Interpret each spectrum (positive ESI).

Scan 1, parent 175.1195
strong (>30%): 60.056 70.066 [C4H8N+] 116.071 [C5H10NO2+ (piece *CCCC(N)C(=O)O)] 175.119 [precursor]
medium (5-30%): 72.081 [C4H10N+] 112.087 [C5H10N3+ loss of CH5NO2] 130.098 [C5H12N3O+ loss of CH3NO] 158.093 [C6H12N3O2+ loss of NH3]
weak (<5%): 71.069 157.109 [C6H13N4O+ loss of H2O]
Annotation: Arginine, C6H14N4O2, [M+H]+, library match (level 2). SMILES N=C(N)NCCCC(N)C(=O)O. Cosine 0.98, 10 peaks. It comes off at 0.2 min.

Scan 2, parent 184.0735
strong (>30%): 86.097 [C5H12N+ loss of H3PO4] 125.000 [C2H6O4P+ loss of C3H9N] 184.074 [precursor]
medium (5-30%): 60.081 [C3H10N+]
weak (<5%): 71.073 87.100 98.984 [H4O4P+ loss of C5H11N] 104.107
Annotation: Composition C5H15NO4P+; not identified further. Estimated probability 1.00. It comes off at 0.2 min.
Possible structures for C5H14NO4P [M]+ (probability): 0.48 Phosphocholine, C[N+](C)(C)CCOP(=O)([O-])O; 0.52 something else

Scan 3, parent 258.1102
strong (>30%): 104.107 [C5H14NO+]
medium (5-30%): 86.097 [C5H12N+] 125.000 [C2H6O4P+] 184.074 [C5H15NO4P+ loss of C3H6O2] 258.111 [precursor]
weak (<5%): 60.081 [C3H10N+] 105.110
Annotation: Glycero-3-phosphocholine, C8H20NO6P, [M+H]+, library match (level 2). SMILES OCC(O)COP(=O)([O-])OCC[N+](C)(C)C. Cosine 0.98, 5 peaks. It comes off at 0.2 min.

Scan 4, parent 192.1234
strong (>30%): 102.092 [C5H12NO+ loss of C3H6O3] 192.123 [precursor]
medium (5-30%): 60.081 [C3H10N+] 115.039 [C5H7O3+ loss of C3H11NO]
weak (<5%): 57.034 [C3H5O+] 62.982 69.034 73.029 [C3H5O2+] 85.029 [C4H5O2+] 97.029 132.102 [C6H14NO2+ loss of C2H4O2] 133.050 [C5H9O4+ loss of C3H9N] 174.014 174.113
Annotation: Composition C8H18NO4+; not identified further. Estimated probability 1.00. It comes off at 0.2 min.
Possible structures for C8H18NO4 [M]+ (probability): 0.10 C[N+](C)(C)CC(O)C(O)C(O)C=O (in silico); 0.05 C[N+](C)(C)CC1OC(O)C(O)C1O (in silico); 0.85 something else

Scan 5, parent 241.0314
strong (>30%): 74.024 [C2H4NO2+] 120.012 [C3H6NO2S+] 122.027 [C3H8NO2S+] 151.984 [C3H6NO2S2+ loss of C3H7NO2] 184.013
medium (5-30%): 74.006 [C2H4NS+] 84.045 153.999 [C3H8NO2S2+ loss of C3H5NO2] 166.002 177.999 [C5H8NO2S2+ loss of CH5NO2] 185.014 195.026 [C5H11N2O2S2+ loss of CH2O2]
weak (<5%): 88.040 [C3H6NO2+] 130.050
Annotation: Neutral formula C6H12N2O4S2 ([M+H]+); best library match Cystine, SMILES NC(CSSCC(N)C(=O)O)C(=O)O. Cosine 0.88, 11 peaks. It comes off at 0.2 min.

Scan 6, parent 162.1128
strong (>30%): 103.039 [C4H7O3+ loss of C3H9N] 162.113 [precursor]
medium (5-30%): 60.081 [C3H10N+] 84.045 [C4H6NO+ loss of C3H10O2] 85.029 [C4H5O2+ loss of C3H11NO] 102.091 [C5H12NO+ loss of C2H4O2]
weak (<5%): 104.042 116.071 [C5H10NO2+ loss of C2H6O] 130.050
Annotation: Composition C7H16NO3+; not identified further. Estimated probability 1.00. It comes off at 0.2 min.

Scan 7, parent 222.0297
strong (>30%): 86.097 [C5H12N+] 104.107 [C5H14NO+ choline] 162.956 [C2H5KO4P+ loss of C3H9N] 222.030 [precursor]
weak (<5%): 71.073 87.100 105.111 197.952 215.963
Annotation: C5H14NO4P, seen as [M+K]+; assigned to Phosphocholine, C[N+](C)(C)CCOP(=O)([O-])O. Estimated probability 0.91. It comes off at 0.2 min.
Possible structures for C5H14NO4P [M+K]+ (probability): 0.91 Phosphocholine, C[N+](C)(C)CCOP(=O)([O-])O; 0.09 something else

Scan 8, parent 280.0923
strong (>30%): 104.107 [C5H14NO+ choline] 221.019 [C5H11NaO6P+ (piece *CCOP(=O)([O-])OCC(O)CO)] 280.092 [precursor]
medium (5-30%): 86.097 [C5H12N+]
weak (<5%): 184.013 222.022
Annotation: C8H20NO6P, seen as [M+Na]+; assigned to Glycero-3-phosphocholine, C[N+](C)(C)CCOP(=O)([O-])OCC(O)CO. Estimated probability 0.98. It comes off at 0.2 min.
Possible structures for C8H20NO6P [M+Na]+ (probability): 0.98 Glycero-3-phosphocholine, C[N+](C)(C)CCOP(=O)([O-])OCC(O)CO; 0.02 something else

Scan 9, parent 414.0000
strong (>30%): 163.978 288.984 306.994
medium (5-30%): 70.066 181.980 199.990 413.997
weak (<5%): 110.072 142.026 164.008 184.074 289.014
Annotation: No confident match or formula. It comes off at 0.3 min.

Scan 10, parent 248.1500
strong (>30%): 85.029 [C4H5O2+] 248.150 [precursor]
medium (5-30%): 60.081 [C3H10N+] 87.044 103.039 [C4H7O3+] 189.076 [C8H13O5+ loss of C3H9N]
weak (<5%): 72.081 84.081 86.097 144.102 [C7H14NO2+] 145.050 150.055
Annotation: CAR 4:0;O, C11H21NO5, [M+H]+ (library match). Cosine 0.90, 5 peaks. It comes off at 0.3 min.

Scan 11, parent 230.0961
strong (>30%): 60.081 [C3H10N+] 127.033 [C5H7N2S+] 186.106 [C8H16N3S+ loss of CO2]
medium (5-30%): 70.066 [C4H8N+] 84.045 [C4H6NO+] 142.087 [C7H12NO2+ loss of C2H4N2S] 172.953 190.963 230.096 [precursor]
weak (<5%): 69.058 72.081 [C4H10N+] 84.081 [C5H10N+] 154.942 173.985
Annotation: Composition C9H16N3O2S+; not identified further. Likely class: Carboxylic acids and derivatives. Estimated probability 1.00. It comes off at 0.3 min.

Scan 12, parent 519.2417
strong (>30%): 133.061 [C4H9N2O3+] 244.093 [C9H14N3O5+] 315.130
medium (5-30%): 72.081 [C4H10N+] 84.045 [C4H6NO+] 88.040 [C3H6NO2+] 143.118 [C7H15N2O+] 171.113 [C8H15N2O2+] 209.056 [C9H9N2O4+] 226.083 [C9H12N3O4+] 227.067 288.943 386.203 414.199 [C17H28N5O7+]
Annotation: Likely formula C20H34N6O10 ([M+H]+, ion C20H35N6O10+). Estimated probability 0.98. It comes off at 0.3 min.
Possible structures for C20H34N6O10 [M+H]+ (probability): 0.20 CC(NC(=O)C(CCC(N)=O)NC(=O)C(N)CC(=O)O)C(=O)NC(C(=O)NC(CO)C(=O)O)C(C)C (in silico); 0.80 something else

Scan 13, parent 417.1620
strong (>30%): 70.066 [C4H8N+] 102.055 [C4H8NO2+] 185.092 [C8H13N2O3+] 213.087 [C9H13N2O4+]
medium (5-30%): 72.081 [C4H10N+] 84.045 [C4H6NO+] 84.081 [C5H10N+] 88.040 [C3H6NO2+] 167.082 [C8H11N2O2+] 187.072 [C7H11N2O4+] 304.955 342.129 [C14H20N3O7+ loss of C2H5NO2] 401.922 417.163 [precursor]
Annotation: Likely formula C16H24N4O9 ([M+H]+, ion C16H25N4O9+). Estimated probability 0.97. It comes off at 0.3 min.
Possible structures for C16H24N4O9 [M+H]+ (probability): 0.17 NC(CC(=O)O)C(=O)N1CCCC1C(=O)NC(CCC(=O)O)C(=O)NCC(=O)O (in silico); 0.83 something else

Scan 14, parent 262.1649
strong (>30%): 85.029 [C4H5O2+] 262.166 [precursor]
medium (5-30%): 60.081 [C3H10N+] 86.097 [C5H12N+] 145.050 [C6H9O4+] 148.061 [C5H10NO4+] 199.990
weak (<5%): 59.050 [C3H7O+] 70.066 84.045 84.081 [C5H10N+] 144.102 [C7H14NO2+] 181.980 185.081
Annotation: Fragments are those of a acylcarnitine. Mass fits CAR 5:0;O, C12H23NO5, as [M+H]+. It comes off at 0.4 min.

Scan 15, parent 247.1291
strong (>30%): 70.066 [C4H8N+] 72.081 [C4H10N+] 84.045 [C4H6NO+] 118.086 [C5H12NO2+]
medium (5-30%): 84.081 [C5H10N+] 85.029 [C4H5O2+] 86.097 130.050 [C5H8NO3+] 156.102 [C8H14NO2+ loss of C2H5NO3] 184.097 [C9H14NO3+ loss of CH5NO2] 228.979 230.102 [C10H16NO5+ loss of NH3] 247.130 [precursor]
weak (<5%): 129.102
Annotation: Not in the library, but it fragments like Gamma-Glutamylalanine (CC(NC(=O)CCC(N)C(=O)O)C(=O)O) offset by +28.0313 = +C2H4. Likely C10H18N2O5, observed as [M+H]+. Treat the relationship as a lead only. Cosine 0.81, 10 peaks. It comes off at 0.4 min.

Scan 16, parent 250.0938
strong (>30%): 136.062 [C5H6N5+]
medium (5-30%): 250.094 [precursor]
weak (<5%): 84.045 85.029 97.029 137.066 162.078 188.924 232.083
Annotation: Composition C10H12N5O3+; not identified further. Estimated probability 1.00. It comes off at 0.4 min.
Possible structures (probability): 0.30 Adenosine, Nc1ncnc2c1ncn2C1OC(CO)C(O)C1O as [M+H-H2O]+; 0.07 Nc1ncnc2c1ncn2C1OC(CO)=CC1O as [M+H]+; 0.05 5-(6-aminopurin-9-yl)-3-hydroxyoxolane-2-carbaldehyde, Nc1ncnc2c1ncn2C1CC(O)C(C=O)O1 as [M+H]+; 0.58 something else

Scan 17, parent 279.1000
strong (>30%): 70.066 [C4H8N+] 84.045 [C4H6NO+] 104.053 [C4H10NS+] 133.032 [C5H9O2S+ (piece *C(CCSC)C(=O)O)] 150.059 [C5H12NO2S+ (piece *NC(CCSC)C(=O)O)]
medium (5-30%): 56.050 [C3H6N+] 84.081 [C5H10N+] 86.097 [C5H12N+] 120.081 [C8H10N+] 129.102 [C6H13N2O+] 130.050 [C5H8NO3+ (piece *C(=O)CCC(N)C(=O)O)] 199.991 221.019 279.101 [precursor]
Annotation: C10H18N2O5S, seen as [M+H]+; assigned to gamma-Glutamylmethionine, CSCCC(NC(=O)CCC(N)C(=O)O)C(=O)O. Estimated probability 0.94. It comes off at 0.4 min.
Possible structures for C10H18N2O5S [M+H]+ (probability): 0.94 gamma-Glutamylmethionine, CSCCC(NC(=O)CCC(N)C(=O)O)C(=O)O; 0.06 something else

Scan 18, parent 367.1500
strong (>30%): 72.081 [C4H10N+] 84.081 [C5H10N+] 136.076 [C8H10NO+] 144.081 [C10H10N+] 156.081 [C11H10N+] 188.071 [C11H10NO2+] 202.087 [C12H12NO2+] 229.097 [C13H13N2O2+] 230.082 [C13H12NO3+] 247.109 [C13H15N2O3+]
medium (5-30%): 70.066 [C4H8N+] 170.060 [C11H8NO+] 184.076 [C12H10NO+] 211.106
Annotation: Composition C17H23N2O7+; not identified further. Estimated probability 0.98. It comes off at 0.4 min.
Possible structures for C17H22N2O7 [M+H]+ (probability): 0.06 Tryptophan 2-C-mannoside, NC(Cc1c(C2OC(CO)C(O)C(O)C2O)[nH]c2ccccc12)C(=O)O; 0.05 1-beta-D-Glucopyranosyl-L-tryptophan, NC(Cc1cn(C2OC(CO)C(O)C(O)C2O)c2ccccc12)C(=O)O; 0.89 something else

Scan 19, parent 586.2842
strong (>30%): 86.097 [C5H12N+] 243.109 [C9H15N4O4+]
medium (5-30%): 70.066 [C4H8N+] 185.092 [C8H13N2O3+] 196.061 [C9H10NO4+] 213.087 [C9H13N2O4+] 226.083 227.067 [C9H11N2O5+] 242.151 [C11H20N3O3+] 244.093 [C9H14N3O5+] 261.120 [C9H17N4O5+] 308.160 [C15H22N3O4+] 326.172 [C15H24N3O5+] 454.231 [C20H32N5O7+]
Annotation: Likely formula C24H39N7O10 ([M+H]+, ion C24H40N7O10+). Estimated probability 0.99. It comes off at 0.4 min.
Possible structures for C24H39N7O10 [M+H]+ (probability): 0.17 CCC(C)C(NC(=O)C1CCCN1C(=O)C(N)CC(=O)O)C(=O)NC(CCC(N)=O)C(=O)NC(CC(N)=O)C(=O)O (in silico); 0.83 something else

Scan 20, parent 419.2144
strong (>30%): 70.066 [C4H8N+] 72.081 [C4H10N+] 187.108 [C8H15N2O3+] 215.103 [C9H15N2O4+]
medium (5-30%): 84.045 [C4H6NO+] 84.081 [C5H10N+] 86.097 [C5H12N+] 102.055 [C4H8NO2+] 127.034 129.102 [C6H13N2O+] 205.119 [C8H17N2O4+] 342.248 375.103 375.148
Annotation: Likely formula C17H30N4O8 ([M+H]+, ion C17H31N4O8+). Likely class: Polypeptides. Estimated probability 0.98. It comes off at 0.5 min.

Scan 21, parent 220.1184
strong (>30%): 90.055 [C3H8NO2+] 202.108 [C9H16NO4+ loss of H2O]
medium (5-30%): 60.045 72.045 [C3H6NO+] 85.065 [C5H9O+] 86.097 [C5H12N+] 98.024 [C4H4NO2+] 103.076 [C5H11O2+ (piece *C(O)C(C)(C)CO)] 116.034 [C4H6NO3+ (piece *C(=O)NCCC(=O)O)] 124.076 [C7H10NO+ loss of C2H8O4] 132.102 142.087 [C7H12NO2+ loss of C2H6O3] 184.097 [C9H14NO3+ loss of 2 H2O] 220.118 [precursor]
Annotation: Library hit: pantothenic acid; C9H17NO5; [M+H]+; CC(C)(CO)C(O)C(=O)NCCC(=O)O. It comes off at 0.5 min.

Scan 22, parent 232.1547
strong (>30%): 85.029 [C4H5O2+] 232.155 [precursor]
medium (5-30%): 60.081 [C3H10N+] 74.060 [C3H8NO+] 173.081 [C8H13O4+ loss of C3H9N]
weak (<5%): 144.102
Annotation: CAR 4:0, C11H21NO4, [M+H]+; acylcarnitine by its class-specific fragments. It comes off at 0.5 min.

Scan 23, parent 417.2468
strong (>30%): 70.066 [C4H8N+] 86.097 [C5H12N+] 175.119 [C6H15N4O2+] 417.247 [precursor]
medium (5-30%): 112.087 [C5H10N3+] 156.114 [C7H14N3O+] 158.093 [C6H12N3O2+] 271.176 [C12H23N4O3+]
weak (<5%): 84.081 113.877 115.087 [C5H11N2O+] 129.102 [C6H13N2O+] 173.129 225.124 [C11H17N2O3+]
Annotation: Likely formula C17H32N6O6 ([M+H]+, ion C17H33N6O6+). Estimated probability 0.98. It comes off at 0.5 min.

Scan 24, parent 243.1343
strong (>30%): 84.045 [C4H6NO+] 86.097 [C5H12N+] 132.102 [C6H14NO2+] 197.129 [C10H17N2O2+ loss of CH2O2]
medium (5-30%): 70.066 [C4H8N+] 83.061 [C4H7N2+] 84.081 [C5H10N+] 129.066 [C5H9N2O2+] 141.066 [C6H9N2O2+] 243.134 [precursor]
weak (<5%): 129.102
Annotation: Composition C11H19N2O4+; not identified further. Estimated probability 1.00. It comes off at 0.5 min.

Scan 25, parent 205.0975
strong (>30%): 146.060 [C9H8NO+ loss of C2H5NO] 188.071 [C11H10NO2+ loss of NH3]
medium (5-30%): 112.112 113.116 118.065 [C8H8N+ loss of C3H5NO2] 129.139 130.143 132.081 [C9H10N+ loss of C2H3NO2] 144.081 [C10H10N+ loss of CH3NO2] 159.092 [C10H11N2+ loss of CH2O2] 189.074
weak (<5%): 85.029 120.081 170.061 [C11H8NO+ loss of H2O + NH3]
Annotation: C11H12N2O2, seen as [M+H]+. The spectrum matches Tryptophan, c1ccc2[nH]cc(CC(N)C(=O)O)c2c1 (MSI level 2). Ambiguous: O=C(O)CNCc1c[nH]c2ccccc12 fits too. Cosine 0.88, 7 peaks. It comes off at 0.7 min.

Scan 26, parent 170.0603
strong (>30%): 170.060 [precursor]
medium (5-30%): 115.054 [C9H7+ loss of C2HNO] 142.065 [C10H8N+ loss of CO]
weak (<5%): 51.058 53.898 56.965 70.065 72.045 89.071 90.948 106.893
Annotation: Composition C11H8NO+; not identified further. Estimated probability 0.98. It comes off at 0.7 min.
Possible structures for C11H9NO2 [M+H-H2O]+ (probability): 0.49 Indoleacrylic acid, O=C(O)C=Cc1c[nH]c2ccccc12; 0.09 3-amino-2-naphthoic acid, Nc1cc2ccccc2cc1C(=O)O; 0.42 something else

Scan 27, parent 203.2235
strong (>30%): 112.112 129.139 [C7H17N2+ (piece *CCCCNCCCN)]
medium (5-30%): 58.066 [C3H8N+] 72.081 [C4H10N+] 84.081 [C5H10N+] 203.223 [precursor]
weak (<5%): 130.143
Annotation: Level 2: Spermine | C10H26N4 | [M+H]+ | NCCCNCCCCNCCCN. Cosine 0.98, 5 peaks. It comes off at 0.8 min.

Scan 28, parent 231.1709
strong (>30%): 72.081 [C4H10N+]
medium (5-30%): 84.960 192.911 210.922
weak (<5%): 55.055 132.102 [C6H14NO2+ loss of C5H9NO]
Annotation: Likely formula C11H22N2O3 ([M+H]+, ion C11H23N2O3+). Likely class: Carboxylic acids and derivatives. Estimated probability 0.95. It comes off at 0.9 min.
Possible structures for C11H22N2O3 [M+H]+ (probability): 0.08 Valylleucine, CC(C)CC(NC(=O)C(N)C(C)C)C(=O)O; 0.05 ValylIsoleucine, CCC(C)C(NC(=O)C(N)C(C)C)C(=O)O; 0.87 something else

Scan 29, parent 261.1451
strong (>30%): 84.045 [C4H6NO+] 86.097 [C5H12N+] 132.102 [C6H14NO2+]
medium (5-30%): 70.066 84.081 84.960 87.100 130.050 [C5H8NO3+] 135.004 198.113 [C10H16NO3+ loss of CH5NO2] 244.119 [C11H18NO5+ loss of NH3] 261.144 [precursor]
weak (<5%): 194.978 202.118
Annotation: gamma-Glutamylleucine, C11H20N2O5, [M+H]+, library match (level 2). SMILES CC(C)CC(NC(=O)CCC(N)C(=O)O)C(=O)O Regioisomers cannot be ruled out by MS2. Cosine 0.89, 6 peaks. It comes off at 1.0 min.

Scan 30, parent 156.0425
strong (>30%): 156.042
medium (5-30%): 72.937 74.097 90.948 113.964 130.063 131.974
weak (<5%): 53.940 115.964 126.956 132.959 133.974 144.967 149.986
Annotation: No annotation. It comes off at 1.6 min.

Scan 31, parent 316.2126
strong (>30%): 102.092 [C5H12NO+] 316.212 [precursor]
medium (5-30%): 81.070 [C6H9+] 123.117 [C9H15+]
weak (<5%): 62.061 [C2H8NO+] 115.039 128.107 [C7H14NO+]
Annotation: Likely formula C16H29NO5 ([M+H]+, ion C16H30NO5+). Estimated probability 0.91. It comes off at 1.9 min.
Possible structures for C16H29NO5 [M+H]+ (probability): 0.11 COC(=O)CCC(=O)OCCN1C(C)(C)CC(O)CC1(C)C; 0.03 CC1(C)CC(OC(=O)CCCC(=O)O)CC(C)(C)N1CCO (in silico); 0.03 COC(=O)CCC(=O)OC1CC(C)(C)N(CCO)C(C)(C)C1 (in silico); 0.83 something else

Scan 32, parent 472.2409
strong (>30%): 70.066 [C4H8N+] 244.129 [C10H18N3O4+]
medium (5-30%): 59.076 155.081 [C7H11N2O2+] 201.124 [C9H17N2O3+] 314.691
Annotation: Likely formula C20H33N5O8 ([M+H]+, ion C20H34N5O8+). Estimated probability 0.95. It comes off at 1.9 min.

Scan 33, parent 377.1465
strong (>30%): 243.088 [C12H11N4O2+ (piece *n1c2nc(=O)[nH]c(=O)c-2nc2cc(C)c(C)cc21)] 377.146 [precursor]
medium (5-30%): 57.034 [C3H5O+] 69.034 [C4H5O+] 70.065 99.044 [C5H7O2+] 172.087 [C10H10N3+] 244.091 359.136 [C17H19N4O5+ loss of H2O]
weak (<5%): 71.050 [C4H7O+] 81.034 [C5H5O+] 84.081 129.102 216.077 [C11H10N3O2+]
Annotation: Riboflavin, C17H20N4O6, [M+H]+, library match (level 2). SMILES Cc1cc2nc3c(=O)[nH]c(=O)nc-3n(CC(O)C(O)C(O)CO)c2cc1C. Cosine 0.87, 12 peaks. It comes off at 2.4 min.

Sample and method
Source: Mus musculus
Mass spectrometer: Q Exactive
Extract: methanol-water (1:1)
Method: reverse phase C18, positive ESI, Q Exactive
Dataset: ABX 3D Mouse Plates 1-16
